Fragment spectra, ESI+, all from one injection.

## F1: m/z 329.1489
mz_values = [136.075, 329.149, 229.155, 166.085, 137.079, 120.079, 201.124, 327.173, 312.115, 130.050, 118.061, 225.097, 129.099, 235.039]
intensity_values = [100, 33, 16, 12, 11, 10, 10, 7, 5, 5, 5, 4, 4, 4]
C18H21N2O4+; most likely C18H20N2O4 as [M+H]+. No structure assigned. Estimated probability 0.95. Retention time: 3.8 min.
Peak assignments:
  329.149 = precursor
  166.085 = C9H12NO2+ loss of C9H9NO2
  136.075 = C8H10NO+ loss of C10H11NO3
  130.050 = C5H8NO3+ loss of C13H13NO
  120.079 = C8H10N+
Possible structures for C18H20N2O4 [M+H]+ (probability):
  Tyr-Phe, NC(Cc1ccc(O)cc1)C(=O)NC(Cc1ccccc1)C(=O)O (0.14)
  not listed (0.86)

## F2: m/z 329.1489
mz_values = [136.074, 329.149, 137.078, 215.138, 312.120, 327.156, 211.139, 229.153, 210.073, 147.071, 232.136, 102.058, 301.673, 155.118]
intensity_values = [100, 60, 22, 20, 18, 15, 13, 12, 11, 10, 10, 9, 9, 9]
C18H21N2O4+; most likely C18H20N2O4 as [M+H]+. No structure assigned. Estimated probability 0.93. Retention time: 3.8 min.
Peak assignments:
  329.149 = precursor
  312.120 = C18H18NO4+ loss of NH3
  210.073 = C10H12NO4+ loss of C8H9N
  155.118 = C8H15N2O+ loss of C10H6O3
  136.074 = C8H10NO+ loss of C10H11NO3

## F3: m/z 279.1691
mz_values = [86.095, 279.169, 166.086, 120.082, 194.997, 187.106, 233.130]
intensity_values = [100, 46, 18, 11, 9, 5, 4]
C15H23N2O3+; most likely C15H22N2O3 as [M+H]+. No structure assigned. Class: Carboxylic acids and derivatives. Estimated probability 0.93. Retention time: 4.0 min.
Peak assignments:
  279.169 = precursor
  187.106 = C8H15N2O3+ loss of C7H8
  166.086 = C9H12NO2+ loss of C6H11NO
  86.095 = C5H12N+ loss of C10H11NO3
Possible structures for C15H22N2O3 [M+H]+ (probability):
  H-Leu-Phe-OH, CC(C)CC(N)C(=O)NC(Cc1ccccc1)C(=O)O (0.09)
  tolycaine, CCN(CC)CC(=O)Nc1c(C)cccc1C(=O)OC (0.03)
  H-Ile-Phe, CCC(C)C(N)C(=O)NC(Cc1ccccc1)C(=O)O (0.03)
  not listed (0.85)

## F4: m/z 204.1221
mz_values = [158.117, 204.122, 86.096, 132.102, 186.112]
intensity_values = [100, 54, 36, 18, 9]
Composition C9H18NO4+; not identified further. Class: Carboxylic acids and derivatives. Estimated probability 0.92. Retention time: 4.1 min.
Peak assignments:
  204.122 = precursor
  186.112 = C9H16NO3+ loss of H2O
  158.117 = C8H16NO2+ loss of CH2O2
  132.102 = C6H14NO2+ loss of C3H4O2
  86.096 = C5H12N+ loss of C4H6O4

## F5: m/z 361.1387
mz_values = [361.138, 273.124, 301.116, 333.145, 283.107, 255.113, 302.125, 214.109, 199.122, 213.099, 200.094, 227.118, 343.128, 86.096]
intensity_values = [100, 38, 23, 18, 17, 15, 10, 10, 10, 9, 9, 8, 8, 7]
C18H21N2O6+; most likely C18H20N2O6 as [M+H]+. No structure assigned. Estimated probability 0.92. Retention time: 4.2 min.
Peak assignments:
  361.138 = precursor
  343.128 = C18H19N2O5+ loss of H2O
  333.145 = C17H21N2O5+ loss of CO
  301.116 = C16H17N2O4+ loss of C2H4O2
  283.107 = C16H15N2O3+ loss of C2H6O3
  273.124 = C15H17N2O3+ loss of C3H4O3
  255.113 = C15H15N2O2+ loss of C3H6O4
  227.118 = C14H15N2O+ loss of C4H6O5
  199.122 = C13H15N2+ loss of C5H6O6
  86.096 = C5H12N+
Possible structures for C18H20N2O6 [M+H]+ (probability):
  CC1=C(CCC(=O)O)C(=Cc2[nH]c(C=O)c(C)c2CCC(=O)O)NC1=O (in silico) (0.09)
  Cc1c(-c2[nH]c(C=O)c(CCC(=O)O)c2C)[nH]c(C=O)c1CCC(=O)O (in silico) (0.03)
  Cc1c(C=O)[nH]c(-c2[nH]c(C=O)c(C)c2CCC(=O)O)c1CCC(=O)O (in silico) (0.03)
  not listed (0.85)

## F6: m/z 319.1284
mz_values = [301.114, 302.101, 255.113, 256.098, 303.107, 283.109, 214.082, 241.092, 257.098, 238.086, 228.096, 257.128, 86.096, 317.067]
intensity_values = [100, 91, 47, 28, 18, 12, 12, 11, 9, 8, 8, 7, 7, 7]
C16H19N2O5+; most likely C16H18N2O5 as [M+H]+. No structure assigned. Estimated probability 0.85. Retention time: 4.7 min.
Peak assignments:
  302.101 = C16H16NO5+ loss of NH3
  301.114 = C16H17N2O4+ loss of H2O
  257.128 = C15H17N2O2+ loss of CH2O3
  255.113 = C15H15N2O2+ loss of CH2O2 + H2O
  238.086 = C15H12NO2+ loss of CH7NO3
  86.096 = C5H12N+
Possible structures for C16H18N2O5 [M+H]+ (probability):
  C=CC1=C(C)C(=O)NC1=CC1(O)NC(=O)C(CCC(=O)O)=C1C (0.16)
  C=CC1=C(C)C(=O)NC1(O)C=C1NC(=O)C(CCC(=O)O)=C1C (0.15)
  C=CC1=C(C)C(O)(C=C2NC(=O)C(CCC(=O)O)=C2C)NC1=O (0.12)
  C=CC1=C(C)C(=CC2(O)NC(=O)C(CCC(=O)O)=C2C)NC1=O (0.12)
  not listed (0.45)

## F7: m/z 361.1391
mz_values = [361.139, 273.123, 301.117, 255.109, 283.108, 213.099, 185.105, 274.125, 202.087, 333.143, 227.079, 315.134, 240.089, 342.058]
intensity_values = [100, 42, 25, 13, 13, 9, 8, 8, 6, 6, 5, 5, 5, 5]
C18H21N2O6+; most likely C18H20N2O6 as [M+H]+. No structure assigned. Estimated probability 0.81. Retention time: 4.8 min.
Peak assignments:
  361.139 = precursor
  333.143 = C17H21N2O5+ loss of CO
  315.134 = C17H19N2O4+ loss of CH2O2
  301.117 = C16H17N2O4+ loss of C2H4O2
  283.108 = C16H15N2O3+ loss of C2H6O3
  273.123 = C15H17N2O3+ loss of C3H4O3
  227.079 = C13H11N2O2+ loss of C5H10O4
  185.105 = C12H13N2+ loss of C6H8O6

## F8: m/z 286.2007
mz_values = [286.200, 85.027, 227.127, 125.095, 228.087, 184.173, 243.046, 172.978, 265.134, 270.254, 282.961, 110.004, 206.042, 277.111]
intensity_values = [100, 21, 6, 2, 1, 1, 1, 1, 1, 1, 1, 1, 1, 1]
Composition C15H28NO4+; not identified further. Class: Fatty Acyls. Estimated probability 0.97. Retention time: 4.9 min.
Peak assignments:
  286.200 = precursor
  227.127 = C12H19O4+ loss of C3H9N
  125.095 = C8H13O+ loss of C7H15NO3
  85.027 = C4H5O2+

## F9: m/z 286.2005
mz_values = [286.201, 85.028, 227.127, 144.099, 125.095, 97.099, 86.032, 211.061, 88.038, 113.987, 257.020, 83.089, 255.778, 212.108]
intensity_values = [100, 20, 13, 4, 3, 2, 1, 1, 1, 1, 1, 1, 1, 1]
acylcarnitine; CAR 8:1; C15H27NO4; [M+H]+. Retention time: 4.9 min.
Peak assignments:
  286.201 = precursor
  227.127 = C12H19O4+ loss of C3H9N
  125.095 = C8H13O+ loss of C7H15NO3
  97.099 = C7H13+ loss of C8H15NO4
  88.038 = C3H6NO2+ loss of C12H22O2
  85.028 = C4H5O2+

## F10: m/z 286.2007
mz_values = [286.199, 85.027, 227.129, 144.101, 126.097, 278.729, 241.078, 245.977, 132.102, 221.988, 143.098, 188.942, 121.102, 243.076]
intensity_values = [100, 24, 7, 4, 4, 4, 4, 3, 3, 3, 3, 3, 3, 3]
Fragments are those of a acylcarnitine. Mass fits CAR 8:1, C15H27NO4, as [M+H]+. Retention time: 4.9 min.
Peak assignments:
  286.199 = precursor
  227.129 = C12H19O4+ loss of C3H9N
  144.101 = C7H14NO2+ loss of C8H14O2
  132.102 = C6H14NO2+ loss of C9H14O2
  121.102 = C9H13+ loss of C6H15NO4
  85.027 = C4H5O2+

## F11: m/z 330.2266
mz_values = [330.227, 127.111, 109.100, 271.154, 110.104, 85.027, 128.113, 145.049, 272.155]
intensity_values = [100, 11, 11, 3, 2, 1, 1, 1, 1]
Composition C17H32NO5+; not identified further. Estimated probability 0.96. Retention time: 5.0 min.
Peak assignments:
  330.227 = precursor
  271.154 = C14H23O5+ loss of C3H9N
  145.049 = C6H9O4+ loss of C11H23NO
  127.111 = C8H15O+
  109.100 = C8H13+
  85.027 = C4H5O2+

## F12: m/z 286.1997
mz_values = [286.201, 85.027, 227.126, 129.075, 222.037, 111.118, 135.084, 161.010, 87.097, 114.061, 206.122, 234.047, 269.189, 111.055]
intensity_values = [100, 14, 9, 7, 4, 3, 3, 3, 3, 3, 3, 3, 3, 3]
Lipid: CAR 8:1 (C15H27NO4, [M+H]+). The chain is known only by its carbons and double bonds. Retention time: 5.1 min.
Peak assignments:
  286.201 = precursor
  227.126 = C12H19O4+ loss of C3H9N
  85.027 = C4H5O2+

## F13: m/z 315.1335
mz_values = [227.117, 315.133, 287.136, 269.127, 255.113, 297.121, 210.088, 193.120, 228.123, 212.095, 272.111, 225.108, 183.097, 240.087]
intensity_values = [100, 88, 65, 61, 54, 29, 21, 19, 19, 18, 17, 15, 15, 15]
C17H19N2O4+; most likely C17H18N2O4 as [M+H]+. No structure assigned. Estimated probability 0.84. Retention time: 5.1 min.
Peak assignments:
  315.133 = precursor
  297.121 = C17H17N2O3+ loss of H2O
  287.136 = C16H19N2O3+ loss of CO
  269.127 = C16H17N2O2+ loss of CH2O2
  255.113 = C15H15N2O2+ loss of C2H4O2
  227.117 = C14H15N2O+ loss of C3H4O3
Possible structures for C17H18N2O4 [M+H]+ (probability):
  C=CC1=C(C)C(=O)NC1=Cc1[nH]c(C=O)c(CCC(=O)O)c1C (0.21)
  C=CC1=C(C)C(=Cc2[nH]c(C=O)c(CCC(=O)O)c2C)NC1=O (0.09)
  not listed (0.70)

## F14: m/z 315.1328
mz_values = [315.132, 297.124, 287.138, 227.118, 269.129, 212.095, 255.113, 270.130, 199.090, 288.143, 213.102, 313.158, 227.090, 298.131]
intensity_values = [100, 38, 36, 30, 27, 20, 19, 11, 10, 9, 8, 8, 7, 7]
C17H19N2O4+; most likely C17H18N2O4 as [M+H]+. No structure assigned. Estimated probability 0.84. Retention time: 5.1 min.
Peak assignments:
  315.132 = precursor
  297.124 = C17H17N2O3+ loss of H2O
  287.138 = C16H19N2O3+ loss of CO
  269.129 = C16H17N2O2+ loss of CH2O2
  255.113 = C15H15N2O2+ loss of C2H4O2
  227.118 = C14H15N2O+ loss of C3H4O3
  213.102 = C13H13N2O+ loss of C4H6O3
Possible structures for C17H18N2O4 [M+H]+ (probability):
  C=CC1=C(C)C(=O)NC1=Cc1[nH]c(C=O)c(CCC(=O)O)c1C (0.08)
  C=CC1=C(C)C(=Cc2[nH]c(C=O)c(CCC(=O)O)c2C)NC1=O (0.05)
  not listed (0.87)

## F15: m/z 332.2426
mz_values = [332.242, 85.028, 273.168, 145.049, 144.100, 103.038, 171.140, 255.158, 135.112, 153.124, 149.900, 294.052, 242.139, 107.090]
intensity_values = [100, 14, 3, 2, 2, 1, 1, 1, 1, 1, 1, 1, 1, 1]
Fragments are those of a acylcarnitine. Mass fits CAR 10:0;O, C17H33NO5, as [M+H]+. Retention time: 5.4 min.
Peak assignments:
  332.242 = precursor
  273.168 = C14H25O5+ loss of C3H9N
  255.158 = C14H23O4+ loss of C3H11NO
  145.049 = C6H9O4+ loss of C11H25NO
  144.100 = C7H14NO2+ loss of C10H20O3
  103.038 = C4H7O3+
  85.028 = C4H5O2+

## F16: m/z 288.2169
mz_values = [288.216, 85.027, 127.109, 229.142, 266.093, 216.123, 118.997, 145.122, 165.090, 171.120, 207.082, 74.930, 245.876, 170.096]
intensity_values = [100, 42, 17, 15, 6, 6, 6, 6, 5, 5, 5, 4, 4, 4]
Composition C15H30NO4+; not identified further. Class: Fatty Acyls. Estimated probability 0.98. Retention time: 5.4 min.
Peak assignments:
  288.216 = precursor
  229.142 = C12H21O4+ loss of C3H9N
  216.123 = C10H18NO4+ loss of C5H12
  145.122 = C8H17O2+ loss of C7H13NO2
  85.027 = C4H5O2+

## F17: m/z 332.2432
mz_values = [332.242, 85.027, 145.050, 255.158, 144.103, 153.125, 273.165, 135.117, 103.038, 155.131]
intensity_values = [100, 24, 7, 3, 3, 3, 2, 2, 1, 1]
Composition C17H34NO5+; not identified further. Class: Fatty Acyls. Estimated probability 1.00. Retention time: 5.5 min.
Peak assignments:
  332.242 = precursor
  255.158 = C14H23O4+ loss of C3H11NO
  145.050 = C6H9O4+ loss of C11H25NO
  135.117 = C10H15+ loss of C7H19NO5
  103.038 = C4H7O3+
  85.027 = C4H5O2+

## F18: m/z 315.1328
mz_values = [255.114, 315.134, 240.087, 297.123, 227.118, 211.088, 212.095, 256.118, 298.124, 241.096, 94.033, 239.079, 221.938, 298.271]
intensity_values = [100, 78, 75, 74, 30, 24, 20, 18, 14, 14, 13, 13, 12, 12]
C17H19N2O4+; most likely C17H18N2O4 as [M+H]+. No structure assigned. Estimated probability 0.93. Retention time: 5.6 min.
Peak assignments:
  315.134 = precursor
  297.123 = C17H17N2O3+ loss of H2O
  255.114 = C15H15N2O2+ loss of C2H4O2
  241.096 = C14H13N2O2+ loss of C3H6O2
  239.079 = C14H11N2O2+ loss of C3H8O2
  227.118 = C14H15N2O+ loss of C3H4O3

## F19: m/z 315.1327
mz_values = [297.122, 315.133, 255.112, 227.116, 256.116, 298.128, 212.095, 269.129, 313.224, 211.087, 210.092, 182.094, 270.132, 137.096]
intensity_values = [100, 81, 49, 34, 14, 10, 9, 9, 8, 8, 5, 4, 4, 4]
C17H19N2O4+; most likely C17H18N2O4 as [M+H]+. No structure assigned. Estimated probability 0.89. Retention time: 5.6 min.
Peak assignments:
  315.133 = precursor
  297.122 = C17H17N2O3+ loss of H2O
  269.129 = C16H17N2O2+ loss of CH2O2
  255.112 = C15H15N2O2+ loss of C2H4O2
  227.116 = C14H15N2O+ loss of C3H4O3
  211.087 = C13H11N2O+ loss of C4H8O3
  182.094 = C13H12N+ loss of C4H7NO4
  137.096 = C9H13O+ loss of C8H6N2O3

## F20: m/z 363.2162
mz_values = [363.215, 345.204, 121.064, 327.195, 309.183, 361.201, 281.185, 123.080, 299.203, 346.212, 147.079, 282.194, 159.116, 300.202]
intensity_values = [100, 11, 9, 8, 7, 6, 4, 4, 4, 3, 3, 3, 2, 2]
C21H31O5+; most likely C21H30O5 as [M+H]+. No structure assigned. Class: Steroids and steroid derivatives. Estimated probability 0.99. Retention time: 5.7 min.
Peak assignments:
  363.215 = precursor
  345.204 = C21H29O4+ loss of H2O
  327.195 = C21H27O3+ loss of 2 H2O
  309.183 = C21H25O2+ loss of 3 H2O
  159.116 = C12H15+
  147.079 = C10H11O+
  123.080 = C8H11O+
  121.064 = C8H9O+
Possible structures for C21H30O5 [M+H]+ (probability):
  CC12CCC(=O)C=C1CCC1C2C(O)CC2(C=O)C(C(O)CO)CCC12 (0.13)
  Hydrocortisone, CC12CCC(=O)C=C1CCC1C2C(O)CC2(C)C1CCC2(O)C(=O)CO (0.08)
  CC12CCC(=O)C=C1CCC1C2C(O)CC2(C)C(C(O)C(=O)O)CCC12 (0.06)
  CC12CCC(=O)CC1=CCC1C2C(O)CC2(C)C1CC(O)C2C(=O)CO (0.05)
  not listed (0.68)

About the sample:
Species: Mus musculus
Acquired on: maXis
Health: autism spectrum disorder model
Project: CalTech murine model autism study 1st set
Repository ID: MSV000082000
